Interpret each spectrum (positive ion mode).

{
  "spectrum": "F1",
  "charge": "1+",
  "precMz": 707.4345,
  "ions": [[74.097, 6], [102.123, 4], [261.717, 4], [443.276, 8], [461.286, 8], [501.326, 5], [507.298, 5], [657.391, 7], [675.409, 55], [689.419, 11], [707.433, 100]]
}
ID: C37H64NaO11+; most likely C37H64O11 as [M+Na]+. No structure assigned. Estimated probability 0.99. It comes off at 11.2 min.
Chance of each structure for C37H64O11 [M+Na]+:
- CCC1(C2OC(C3OC(O)(CO)C(C)CC3C)CC2C)CCC(C2(C)CCC3(CC(O)C(C)C(C(C)C(OC)C(C)C(=O)OC)O3)O2)O1: 0.24
- CCC(C(=O)O)C(OC)C(C)C1OC2(CCC(C)(C3CCC(CC)(C4OC(C5OC(O)(CO)C(C)CC5C)CC4C)O3)O2)CC(O)C1C: 0.06
- CCC1(C2OC(C3OC(CO)(OC)C(C)CC3C)CC2C)CCC(C2(C)CCC3(CC(O)C(C)C(C(C)C(OC)C(C)C(=O)O)O3)O2)O1: 0.05
- CCC1(C2OC(C3OC(O)(CO)C(C)CC3C)CC2C)CCC(C2(C)CCC3(CC(OC)C(C)C(C(C)C(OC)C(C)C(=O)O)O3)O2)O1: 0.05
- CCC1(C2OC(C3OC(O)(CO)C(C)CC3C)CC2C)CCC(C2(C)CCC3(CC(O)C(C)C(C(C)C(CCCC(=O)O)OC)O3)O2)O1: 0.04
- other: 0.56
Peaks:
- 443.276: C25H40NaO5+
- 501.326: C23H49O11+
- 675.409: C36H60NaO10+ (loss of CH4O)
- 707.433: C37H64NaO11+ precursor

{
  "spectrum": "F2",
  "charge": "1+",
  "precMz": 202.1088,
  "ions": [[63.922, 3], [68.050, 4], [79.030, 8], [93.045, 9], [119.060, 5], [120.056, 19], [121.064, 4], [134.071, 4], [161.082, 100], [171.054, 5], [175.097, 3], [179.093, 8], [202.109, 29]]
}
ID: The ion is C10H12N5+. Estimated probability 0.99. It comes off at 11.2 min.
Peaks:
- 68.050: C4H6N+
- 79.030: C4H3N2+
- 93.045: C5H5N2+
- 119.060: C7H7N2+ (loss of C3H5N3)
- 120.056: C6H6N3+ (loss of C4H6N2)
- 134.071: C7H8N3+ (loss of C3H4N2)
- 161.082: C8H9N4+ (loss of C2H3N)
- 202.109: C10H12N5+ precursor

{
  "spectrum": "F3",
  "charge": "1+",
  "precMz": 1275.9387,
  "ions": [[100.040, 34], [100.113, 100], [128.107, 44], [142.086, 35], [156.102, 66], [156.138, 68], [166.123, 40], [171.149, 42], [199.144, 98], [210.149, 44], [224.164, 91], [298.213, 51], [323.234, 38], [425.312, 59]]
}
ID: The ion is C66H123N12O12+. Estimated probability 0.91. It comes off at 11.2 min.
Peaks:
- 100.040: C4H6NO2+
- 100.113: C6H14N+
- 128.107: C7H14NO+
- 142.086: C7H12NO2+
- 156.102: C8H14NO2+
- 156.138: C9H18NO+
- 166.123: C10H16NO+
- 171.149: C9H19N2O+
- 199.144: C10H19N2O2+
- 210.149: C12H20NO2+
- 224.164: C13H22NO2+
- 298.213: C15H28N3O3+
- 323.234: C18H31N2O3+

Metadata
Instrument: Q Exactive HF
Preparation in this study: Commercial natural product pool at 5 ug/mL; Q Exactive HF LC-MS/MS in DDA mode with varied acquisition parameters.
Sample: method: DDA, Top 7; material: commercial natural products pool; dose: 5 ug/mL
Data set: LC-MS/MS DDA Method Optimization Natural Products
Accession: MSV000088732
